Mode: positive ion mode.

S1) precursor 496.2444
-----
- 72.081 | 3 C4H10N+
- 84.081 | 1 C5H10N+
- 112.112 | 5 C7H14N+
- 129.139 | 10 C7H17N2+
- 143.106 | 1 C8H15O2+
- 201.054 | 1 C12H9O3+
- 246.990 | 1
- 267.748 | 1
- 323.092 | 2 C19H15O5+
- 336.027 | 1
- 336.063 | 3 C19H12O6+•
- 336.114 | 1
- 380.150 | 1 C22H22NO5+
- 407.159 | 1 C23H23N2O5+
- 408.143 | 4 C23H22NO6+
- 422.159 | 2 C24H24NO6+
- 425.170 | 13 C23H25N2O6+
- 449.993 | 1
- 479.216 | 12 C27H31N2O6+
- 496.244 | 100 precursor
-----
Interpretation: Likely formula C27H33N3O6 ([M+H]+, ion C27H34N3O6+). Confidence 0.92. It comes off at 4.1 min.
Chance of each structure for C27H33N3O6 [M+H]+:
- COc1ccc2cc1Oc1cc(cc(OC)c1O)C=CC(=O)NCCCCNCCCNC(=O)C=C2, p=0.11
- COc1cc2cc(OC)c1C=CC(=O)NCCCCNCCCNC(=O)C=Cc1ccc(O)c(c1)O2, p=0.09
- COc1c2ccc(c1OC)Oc1cc(ccc1O)C=CC(=O)NCCCNCCCCNC(=O)C=C2, p=0.08
- not listed, p=0.72

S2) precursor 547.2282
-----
- 145.028 | 3
- 177.054 | 100 C10H9O3+
- 209.128 | 18 C11H17N2O2+
- 235.108 | 4
- 265.154 | 3
- 385.175 | 14 C21H25N2O5+
-----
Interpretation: Likely formula C27H34N2O10 ([M+H]+, ion C27H35N2O10+). Likely class: Cinnamic acids and derivatives. Confidence 0.99. It comes off at 4.2 min.
Chance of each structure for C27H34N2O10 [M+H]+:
- COc1cc(C=CC(=O)NCCCCNC(=O)c2ccc(O)cc2)ccc1OC1OC(CO)C(O)C(O)C1O (in silico), p=0.10
- COc1cc(C=CC(=O)NCCCCNC(=O)c2ccc(OC3OC(CO)C(O)C(O)C3O)cc2)ccc1O (in silico), p=0.08
- not listed, p=0.82

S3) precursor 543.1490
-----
- 109.029 | 22 C6H5O2+
- 127.039 | 2
- 145.065 | 2
- 203.053 | 3
- 217.050 | 6 C12H9O4+
- 231.065 | 5 C13H11O4+
- 248.068 | 6
- 249.074 | 2
- 267.101 | 2
- 275.054 | 8 C14H11O6+
- 295.097 | 3
- 321.076 | 26 C19H13O5+
- 327.124 | 3
- 352.094 | 15 C20H16O6+•
- 353.102 | 100 C20H17O6+
- 365.103 | 4 C21H17O6+
- 370.104 | 9
- 371.113 | 5 C20H19O7+
- 419.098 | 3
- 461.128 | 2
- 479.135 | 9 C26H23O9+
- 515.157 | 8 C26H27O11+
-----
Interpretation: Ion formula C27H27O12+; adduct and structure open. Confidence 0.94. It comes off at 4.8 min.

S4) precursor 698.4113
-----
- 163.148 | 4 C12H19+
- 173.133 | 6 C13H17+
- 180.086 | 6 C6H14NO5+
- 185.133 | 8 C14H17+
- 187.148 | 18 C14H19+
- 189.164 | 8 C14H21+
- 201.164 | 14 C15H21+
- 203.180 | 5 C15H23+
- 205.159 | 12 C14H21O+
- 223.169 | 6 C14H23O2+
- 233.153 | 6 C15H21O2+
- 259.170 | 9 C17H23O2+
- 373.289 | 4 C28H37+
- 391.299 | 27
- 393.317 | 10 C28H41O+
- 409.310 | 23 C28H41O2+
- 411.325 | 8 C28H43O2+
- 419.294 | 20
- 427.322 | 10 C28H43O3+
- 437.305 | 55
- 455.315 | 39 C29H43O4+
- 473.326 | 100 C29H45O5+
-----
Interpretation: Likely formula C36H56O12 ([M+NH4]+, ion C36H60NO12+). Likely class: Prenol lipids. Confidence 0.96. It comes off at 4.9 min.
Chance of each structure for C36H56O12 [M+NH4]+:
- Suavissimoside R1, CC1CCC2(C(=O)OC3OC(CO)C(O)C(O)C3O)CCC3(C)C(=CCC4C5(C)CC(O)C(O)C(C)(C(=O)O)C5CCC43C)C2C1(C)O, p=0.09
- CC1(C)CCC2(C(=O)OC3OC(CO)C(O)C(O)C3O)CCC3(C)C(=CCC4C5(C)CC(O)C(O)C(C)(OC=O)C5CCC43C)C2C1O, p=0.04
- not listed, p=0.87

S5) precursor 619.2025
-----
- 85.029 | 14 C4H5O2+
- 105.019 | 8 C3H5O4+
- 107.049 | 8 C7H7O+
- 109.029 | 11 C6H5O2+
- 127.039 | 19 C6H7O3+
- 129.068 | 7
- 161.059 | 9 C10H9O2+
- 167.070 | 100 C9H11O3+
- 175.075 | 77 C11H11O2+
- 187.075 | 13 C12H11O2+
- 191.070 | 17 C11H11O3+
- 193.086 | 41 C11H13O3+
- 199.076 | 18 C13H11O2+
- 201.091 | 7 C13H13O2+
- 261.090 | 15 C18H13O2+
- 309.113 | 13 C19H17O4+
- 321.110 | 35
- 325.143 | 9 C20H21O4+
- 338.109 | 8
- 341.137 | 20 C20H21O5+
- 353.138 | 64 C21H21O5+
- 567.738 | 7
-----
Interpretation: Ion formula C30H35O14+; adduct and structure open. Likely class: 2-arylbenzofuran flavonoids. Confidence 0.94. It comes off at 4.9 min.

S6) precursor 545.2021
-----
- 85.029 | 6 C4H5O2+
- 133.065 | 2
- 137.060 | 30 C8H9O2+
- 161.060 | 47 C10H9O2+
- 186.965 | 2
- 187.076 | 3
- 199.076 | 16 C13H11O2+
- 259.075 | 8 C18H11O2+
- 260.083 | 3
- 263.107 | 8 C18H15O2+
- 276.079 | 2
- 291.101 | 100 C19H15O3+
- 292.108 | 5
- 295.130 | 3
- 316.336 | 2
- 323.127 | 54 C20H19O4+
- 336.052 | 4
- 336.095 | 8
- 342.934 | 2
-----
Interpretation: Ion formula C28H33O11+; adduct and structure open. Likely class: 2-arylbenzofuran flavonoids. Confidence 0.99. It comes off at 5.1 min.

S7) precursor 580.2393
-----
- 66.886 | 5
- 68.955 | 5
- 78.003 | 6
- 81.071 | 5 C6H9+
- 83.903 | 5
- 85.029 | 9 C4H5O2+
- 125.927 | 6
- 137.050 | 7
- 137.060 | 19 C8H9O2+
- 161.060 | 100 C10H9O2+
- 167.071 | 7 C9H11O3+
- 203.180 | 11 C15H23+
- 259.075 | 6 C18H11O2+
- 291.101 | 92 C19H15O3+
- 309.113 | 56 C19H17O4+
- 323.128 | 85 C20H19O4+
- 341.138 | 63 C20H21O5+
-----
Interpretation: Likely formula C28H34O12 ([M+NH4]+, ion C28H38NO12+). Likely class: 2-arylbenzofuran flavonoids. Confidence 0.99. It comes off at 5.1 min.
Chance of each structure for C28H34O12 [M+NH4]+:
- COc1cc(C2Oc3c(OC)cc(C=CCO)cc3C2COC(C)=O)ccc1OC1OC(CO)C(O)C(O)C1O (in silico), p=0.13
- not listed, p=0.87

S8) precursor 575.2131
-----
- 107.050 | 5 C7H7O+
- 158.987 | 4
- 167.070 | 63 C9H11O3+
- 191.070 | 50 C11H11O3+
- 199.075 | 15 C13H11O2+
- 233.094 | 7
- 261.092 | 11 C18H13O2+
- 289.085 | 29 C19H13O3+
- 290.094 | 7
- 293.116 | 8
- 321.112 | 100 C20H17O4+
- 325.144 | 5 C20H21O4+
- 336.032 | 7
- 336.069 | 15 C12H16O11+•
- 336.124 | 8
- 353.139 | 40 C21H21O5+
- 521.292 | 5
-----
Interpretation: Ion formula C29H35O12+; adduct and structure open. Confidence 0.99. It comes off at 5.1 min.

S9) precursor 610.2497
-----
- 135.164 | 4
- 167.070 | 18 C9H11O3+
- 191.070 | 59 C11H11O3+
- 199.075 | 10 C13H11O2+
- 217.144 | 4 C11H21O4+
- 261.091 | 7 C18H13O2+
- 289.085 | 15 C19H13O3+
- 307.096 | 19 C19H15O4+
- 321.112 | 53 C20H17O4+
- 339.122 | 81 C20H19O5+
- 353.138 | 46 C21H21O5+
- 355.069 | 13
- 371.149 | 100 C21H23O6+
-----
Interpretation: Likely formula C29H36O13 ([M+NH4]+, ion C29H40NO13+). Likely class: 2-arylbenzofuran flavonoids. Confidence 1.00. It comes off at 5.1 min.
Chance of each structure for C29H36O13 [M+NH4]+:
- COc1cc(C2Oc3c(OC)cc(C=CCO)cc3C2COC(C)=O)cc(OC)c1OC1OC(CO)C(O)C(O)C1O (in silico), p=0.12
- not listed, p=0.88

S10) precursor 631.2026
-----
- 69.034 | 3
- 81.034 | 2
- 85.029 | 8 C4H5O2+
- 99.045 | 2
- 105.019 | 4
- 109.029 | 3
- 127.039 | 8 C6H7O3+
- 137.060 | 19 C8H9O2+
- 159.029 | 3
- 161.060 | 38 C10H9O2+
- 199.076 | 5 C13H11O2+
- 231.081 | 3
- 253.232 | 2
- 259.076 | 7 C18H11O2+
- 263.107 | 3
- 291.101 | 78 C19H15O3+
- 323.128 | 100 C20H19O4+
- 335.127 | 3
-----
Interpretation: Ion formula C31H35O14+; adduct and structure open. Confidence 0.96. It comes off at 5.4 min.

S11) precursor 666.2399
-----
- 73.092 | 2
- 82.929 | 3
- 85.029 | 7 C4H5O2+
- 95.959 | 3
- 105.019 | 3
- 127.039 | 5 C6H7O3+
- 137.060 | 16 C8H9O2+
- 159.030 | 4
- 161.060 | 38 C10H9O2+
- 189.185 | 3
- 199.075 | 7 C13H11O2+
- 217.103 | 4
- 224.916 | 4
- 259.076 | 4
- 291.101 | 60 C19H15O3+
- 309.114 | 15 C22H15NO+•
- 323.128 | 100 C20H19O4+
- 336.125 | 5
- 336.165 | 9 C14H26NO8+
- 341.139 | 18 C20H21O5+
- 377.091 | 3
- 632.432 | 3
-----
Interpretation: Likely formula C31H36O15 ([M+NH4]+, ion C31H40NO15+). Likely class: 2-arylbenzofuran flavonoids. Confidence 0.94. It comes off at 5.4 min.
Chance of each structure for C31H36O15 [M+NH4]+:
- COc1cc(C2Oc3c(OC)cc(C=CCOC4OC(COC(=O)CC(=O)O)C(O)C(O)C4O)cc3C2COC(C)=O)ccc1O (in silico), p=0.14
- not listed, p=0.86

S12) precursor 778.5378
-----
- 184.073 | 100 C5H15NO4P+
- 500.394 | 3
- 778.535 | 12 precursor
-----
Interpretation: Likely formula C44H76NO8P ([M+H]+, ion C44H77NO8P+). Likely class: Glycerophospholipids. Confidence 0.95. It comes off at 8.0 min.

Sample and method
Source: Lithospermum caroliniense
Instrument: Orbitrap Fusion
Study design: Survey of n-butanol extracts of many plant species and tissues (leaf, stem, flower) collected from a botanical garden, analysed by LC-MS/MS for plant peptides and metabolites. Each species and tissue is mostly a single extract, so the design does not support matched comparisons.
Setting: botanical garden, adult live plants
Material: stem
Study: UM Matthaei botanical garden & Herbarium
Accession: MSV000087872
